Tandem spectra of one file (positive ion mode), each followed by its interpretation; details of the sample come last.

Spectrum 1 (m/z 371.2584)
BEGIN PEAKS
107.089 [85]
109.101 [71] (C8H13+)
119.089 [81]
131.083 [133]
133.101 [86] (C10H13+)
141.071 [58]
143.086 [73]
145.097 [138]
147.117 [823] (C11H15+)
157.102 [204] (C12H13+)
162.134 [63]
169.102 [93]
173.132 [78] (C13H17+)
175.111 [63] (C12H15O+)
187.147 [131] (C14H19+)
197.136 [129]
199.145 [83]
200.158 [71]
209.131 [113] (C16H17+)
211.149 [114]
213.166 [71]
220.131 [70]
243.144 [63]
247.180 [99]
254.203 [85]
279.175 [71]
307.246 [85]
325.251 [958] (C23H33O+ (loss of CH2O2))
326.254 [461]
327.270 [61] (C23H35O+ (loss of CO2))
335.237 [201] (C24H31O+ (loss of 2 H2O))
336.236 [104]
353.249 [307] (C24H33O2+ (loss of H2O))
354.245 [146]
355.266 [66]
371.256 [1000] (C24H35O3+ precursor)
END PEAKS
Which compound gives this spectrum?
Composition C24H35O3+; not identified further. Class: Steroids and steroid derivatives. (p = 1.00). RT = 308 s.
Chance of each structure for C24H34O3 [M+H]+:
CC(CCC(=O)O)C1CCC2C3C=CC4C=CCCC4(C)C3CC(=O)C12C (in silico), p=0.10
3-Oxo-5beta-chola-8(14),11-dien-24-oic Acid, CC(CCC(=O)O)C1CCC2=C3CCC4CC(=O)CCC4(C)C3C=CC21C, p=0.04
other, p=0.86

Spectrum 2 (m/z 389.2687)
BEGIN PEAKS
133.101 [27]
145.101 [66] (C11H13+)
147.117 [113] (C11H15+)
159.117 [26]
161.132 [27]
165.127 [24]
171.117 [22]
197.133 [31]
199.149 [47] (C15H19+)
211.148 [30]
213.164 [42] (C16H21+)
229.159 [25]
243.138 [21]
307.242 [46] (C23H31+ (loss of CH6O4))
325.252 [371] (C23H33O+ (loss of CH2O2 + H2O))
326.256 [89]
335.237 [52] (C24H31O+ (loss of 3 H2O))
353.248 [158] (C24H33O2+ (loss of 2 H2O))
354.250 [46]
371.258 [1000] (C24H35O3+ (loss of H2O))
372.260 [224]
373.264 [22]
389.268 [82] (C24H37O4+ precursor)
END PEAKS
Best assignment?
Composition C24H37O4+; not identified further. Class: Steroids and steroid derivatives. (p = 1.00). RT = 309 s

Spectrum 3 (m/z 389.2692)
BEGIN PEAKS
107.083 [29]
145.100 [74] (C11H13+)
147.117 [111] (C11H15+)
159.116 [25]
161.132 [50] (C12H17+)
171.119 [35]
197.133 [52] (C15H17+)
199.149 [40]
213.164 [66] (C16H21+)
225.163 [22]
229.159 [31]
231.173 [30]
243.142 [24]
307.241 [61] (C23H31+ (loss of CH6O4))
325.253 [358] (C23H33O+ (loss of CH2O2 + H2O))
326.256 [71]
335.235 [48] (C24H31O+ (loss of 3 H2O))
353.249 [174]
354.253 [21]
355.258 [21]
371.193 [24]
371.259 [1000] (C24H35O3+ (loss of H2O))
372.261 [242]
373.268 [68]
389.268 [84] (C24H37O4+ precursor)
END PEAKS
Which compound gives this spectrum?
Composition C24H37O4+; not identified further. Class: Steroids and steroid derivatives. (p = 1.00). RT = 308 s

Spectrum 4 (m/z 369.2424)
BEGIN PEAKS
113.096 [48] (C7H13O+)
121.064 [51] (C8H9O+)
131.086 [54]
145.101 [264] (C11H13+)
161.132 [67] (C12H17+)
163.112 [57]
184.116 [51]
185.125 [46]
195.118 [73]
197.132 [160] (C15H17+)
199.147 [69] (C15H19+)
201.166 [55]
209.131 [55] (C16H17+)
211.146 [107]
212.153 [62]
213.130 [57]
223.149 [45]
227.146 [62]
229.151 [93]
237.170 [65]
239.179 [76] (C18H23+)
243.135 [53]
249.159 [63]
253.203 [51]
286.984 [44]
290.203 [45]
293.189 [72] (C21H25O+ (loss of C3H8O2))
299.202 [67] (C20H27O2+ (loss of C4H6O))
305.227 [165] (C23H29+ (loss of CH2O2 + H2O))
323.237 [724] (C23H31O+ (loss of CH2O2))
324.241 [295]
333.223 [105] (C24H29O+ (loss of 2 H2O))
351.233 [456]
352.233 [118]
367.201 [55]
369.243 [1000] (C24H33O3+ precursor)
END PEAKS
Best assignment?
Composition C24H33O3+; not identified further. (p = 0.99). RT = 300 s

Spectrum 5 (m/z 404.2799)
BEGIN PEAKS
81.069 [153] (C6H9+)
121.100 [75] (C9H13+)
133.103 [265]
139.111 [124] (C9H15O+)
146.104 [114]
147.115 [122]
149.134 [92]
157.102 [102]
159.115 [139]
160.114 [83]
167.109 [78]
171.116 [129] (C13H15+)
171.141 [126]
172.112 [144] (C12H14N+)
177.092 [129]
186.133 [114]
189.127 [75] (C13H17O+)
200.151 [75]
207.063 [75]
225.171 [105]
237.161 [112]
240.172 [105]
246.206 [117] (C13H28NO3+)
308.240 [178]
310.228 [85]
322.253 [623] (C23H32N+ (loss of CH6O4))
323.254 [80]
342.277 [260] (C23H36NO+ (loss of CH2O3))
350.243 [246] (C21H34O4+•)
351.241 [124] (C20H33NO4+•)
368.256 [530] (C24H34NO2+ (loss of 2 H2O))
369.261 [161]
386.268 [1000] (C24H36NO3+ (loss of H2O))
387.268 [90]
402.214 [491]
404.280 [589] (C24H38NO4+ precursor)
END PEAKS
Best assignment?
Composition C24H38NO4+; not identified further. (p = 0.96). RT = 297 s

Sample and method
Organism: Homo sapiens
Instrument: maXis impact HD
Study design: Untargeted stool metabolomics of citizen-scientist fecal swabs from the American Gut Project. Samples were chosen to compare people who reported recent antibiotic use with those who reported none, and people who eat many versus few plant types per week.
Extract: 90% ethanol-water
Material: stool (fecal swab)
Method: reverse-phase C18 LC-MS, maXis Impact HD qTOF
Data set: American Gut Phase 1 - Metabolomics
Repository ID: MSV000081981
